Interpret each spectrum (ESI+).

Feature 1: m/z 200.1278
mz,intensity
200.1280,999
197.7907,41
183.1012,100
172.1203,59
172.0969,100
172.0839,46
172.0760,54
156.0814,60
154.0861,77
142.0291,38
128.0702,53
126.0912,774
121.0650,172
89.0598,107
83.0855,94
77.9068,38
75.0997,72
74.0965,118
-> Likely formula C10H17NO3 ([M+H]+, ion C10H18NO3+). Likely class: Carboxylic acids and derivatives. RT = 14.3 min.
Peak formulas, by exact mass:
  200.1280 C10H18NO3+ (precursor)
  183.1012 C10H15O3+ (loss of NH3)
  172.0969 C8H14NO3+ (loss of C2H4)
  154.0861 C8H12NO2+ (loss of C2H6O)
  128.0702 C6H10NO2+ (loss of C4H8O)
  126.0912 C7H12NO+ (loss of C3H6O2)
  121.0650 C8H9O+ (loss of C2H9NO2)
  89.0598 C4H9O2+
  83.0855 C6H11+
  74.0965 C4H12N+

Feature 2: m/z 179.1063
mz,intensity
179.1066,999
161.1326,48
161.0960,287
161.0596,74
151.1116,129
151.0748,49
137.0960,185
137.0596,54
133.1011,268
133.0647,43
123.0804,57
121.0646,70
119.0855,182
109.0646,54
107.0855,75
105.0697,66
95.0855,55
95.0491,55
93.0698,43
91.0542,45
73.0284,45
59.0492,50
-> Composition C11H15O2+; not identified further. RT = 14.3 min.
Peak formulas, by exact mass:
  179.1066 C11H15O2+ (precursor)
  161.0960 C11H13O+ (loss of H2O)
  151.1116 C10H15O+ (loss of CO)
  151.0748 C9H11O2+ (loss of C2H4)
  137.0960 C9H13O+ (loss of C2H2O)
  137.0596 C8H9O2+ (loss of C3H6)
  133.1011 C10H13+ (loss of CH2O2)
  133.0647 C9H9O+ (loss of C2H6O)
  123.0804 C8H11O+ (loss of C3H4O)
  121.0646 C8H9O+ (loss of C3H6O)
  119.0855 C9H11+ (loss of C2H4O2)
  109.0646 C7H9O+ (loss of C4H6O)
  107.0855 C8H11+ (loss of C3H4O2)
  105.0697 C8H9+ (loss of C3H6O2)
  95.0855 C7H11+ (loss of C4H4O2)
  95.0491 C6H7O+ (loss of C5H8O)
  93.0698 C7H9+ (loss of C4H6O2)
  91.0542 C7H7+ (loss of C4H8O2)
  73.0284 C3H5O2+
  59.0492 C3H7O+

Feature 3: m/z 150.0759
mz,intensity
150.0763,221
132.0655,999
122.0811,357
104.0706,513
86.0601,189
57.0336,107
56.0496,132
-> Likely formula C5H11NO4 ([M+H]+, ion C5H12NO4+). Likely class: Carboxylic acids and derivatives. RT = 14.3 min.
Peak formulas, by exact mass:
  150.0763 C5H12NO4+ (precursor)
  132.0655 C5H10NO3+ (loss of H2O)
  122.0811 C4H12NO3+ (loss of CO)
  104.0706 C4H10NO2+ (loss of CH2O2)
  86.0601 C4H8NO+ (loss of CH2O2 + H2O)
  57.0336 C3H5O+ (loss of C2H7NO3)
  56.0496 C3H6N+ (loss of C2H6O4)
Ranked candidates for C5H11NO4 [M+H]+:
  48% N-[1,3-dihydroxy-2-(hydroxymethyl)propan-2-yl]formamide, O=CNC(CO)(CO)CO
  10% N-(2,3,4-trihydroxybutyl)formamide, O=CNCC(O)C(O)CO
  42% not listed

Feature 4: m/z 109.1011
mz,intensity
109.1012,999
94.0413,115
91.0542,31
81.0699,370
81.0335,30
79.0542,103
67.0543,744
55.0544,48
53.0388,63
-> Composition C8H13+; not identified further. RT = 14.3 min.
Peak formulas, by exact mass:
  109.1012 C8H13+ (precursor)
  81.0699 C6H9+ (loss of C2H4)
  79.0542 C6H7+ (loss of C2H6)
  67.0543 C5H7+ (loss of C3H6)
  55.0544 C4H7+ (loss of C4H6)
  53.0388 C4H5+ (loss of C4H8)

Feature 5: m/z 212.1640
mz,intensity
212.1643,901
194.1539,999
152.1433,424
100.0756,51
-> Likely formula C12H21NO2 ([M+H]+, ion C12H22NO2+). RT = 14.3 min.
Peak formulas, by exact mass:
  212.1643 C12H22NO2+ (precursor)
  194.1539 C12H20NO+ (loss of H2O)
  152.1433 C10H18N+ (loss of C2H4O2)
  100.0756 C5H10NO+

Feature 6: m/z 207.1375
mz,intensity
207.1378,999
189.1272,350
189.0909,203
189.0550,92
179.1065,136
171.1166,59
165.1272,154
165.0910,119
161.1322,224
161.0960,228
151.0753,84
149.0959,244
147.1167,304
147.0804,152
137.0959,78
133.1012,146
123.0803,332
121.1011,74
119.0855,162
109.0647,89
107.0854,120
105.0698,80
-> Composition C13H19O2+; not identified further. RT = 14.3 min.
Peak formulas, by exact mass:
  207.1378 C13H19O2+ (precursor)
  189.1272 C13H17O+ (loss of H2O)
  179.1065 C11H15O2+ (loss of C2H4)
  171.1166 C13H15+ (loss of 2 H2O)
  165.1272 C11H17O+ (loss of C2H2O)
  165.0910 C10H13O2+ (loss of C3H6)
  161.1322 C12H17+ (loss of CH2O2)
  161.0960 C11H13O+ (loss of C2H6O)
  151.0753 C9H11O2+ (loss of C4H8)
  149.0959 C10H13O+ (loss of C3H6O)
  147.1167 C11H15+ (loss of C2H4O2)
  147.0804 C10H11O+ (loss of C3H8O)
  137.0959 C9H13O+ (loss of C4H6O)
  133.1012 C10H13+ (loss of C3H6O2)
  123.0803 C8H11O+ (loss of C5H8O)
  121.1011 C9H13+ (loss of C4H6O2)
  119.0855 C9H11+ (loss of C4H8O2)
  109.0647 C7H9O+ (loss of C6H10O)
  107.0854 C8H11+
  105.0698 C8H9+
Ranked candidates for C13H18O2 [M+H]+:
  7% 4-Oxo-b-ionone, CC(=O)C=CC1=C(C)C(=O)CCC1(C)C
  5% 3,5,5-trimethyl-4-[(E)-3-oxobut-1-enyl]cyclohex-2-en-1-one, CC(=O)C=CC1C(C)=CC(=O)CC1(C)C
  5% CC1=CCC2(O1)C(C)=CC(=O)CC2(C)C
  83% not listed

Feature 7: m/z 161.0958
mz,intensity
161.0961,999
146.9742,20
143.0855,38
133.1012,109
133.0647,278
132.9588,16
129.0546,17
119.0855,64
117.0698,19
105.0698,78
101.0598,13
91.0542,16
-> Composition C11H13O+; not identified further. RT = 14.3 min.
Peak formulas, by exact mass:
  161.0961 C11H13O+ (precursor)
  143.0855 C11H11+ (loss of H2O)
  133.1012 C10H13+ (loss of CO)
  133.0647 C9H9O+ (loss of C2H4)
  119.0855 C9H11+ (loss of C2H2O)
  117.0698 C9H9+ (loss of C2H4O)
  105.0698 C8H9+ (loss of C3H4O)
  91.0542 C7H7+ (loss of C4H6O)

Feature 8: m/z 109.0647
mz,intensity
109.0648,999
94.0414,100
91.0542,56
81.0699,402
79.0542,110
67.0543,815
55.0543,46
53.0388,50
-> Composition C7H9O+; not identified further. RT = 14.3 min.
Peak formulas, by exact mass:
  109.0648 C7H9O+ (precursor)
  94.0414 C6H6O+•
  91.0542 C7H7+ (loss of H2O)
  81.0699 C6H9+ (loss of CO)
  79.0542 C6H7+ (loss of CH2O)
  67.0543 C5H7+ (loss of C2H2O)
  55.0543 C4H7+ (loss of C3H2O)
  53.0388 C4H5+ (loss of C3H4O)

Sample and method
MS platform: Q Exactive HF
Study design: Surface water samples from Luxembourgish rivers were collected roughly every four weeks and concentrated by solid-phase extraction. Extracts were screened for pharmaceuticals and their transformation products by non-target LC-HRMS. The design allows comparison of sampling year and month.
Setting: river, Luxembourg monitoring
Material: river surface water
Method: LC-HRMS Q Exactive HF, positive mode
Extract: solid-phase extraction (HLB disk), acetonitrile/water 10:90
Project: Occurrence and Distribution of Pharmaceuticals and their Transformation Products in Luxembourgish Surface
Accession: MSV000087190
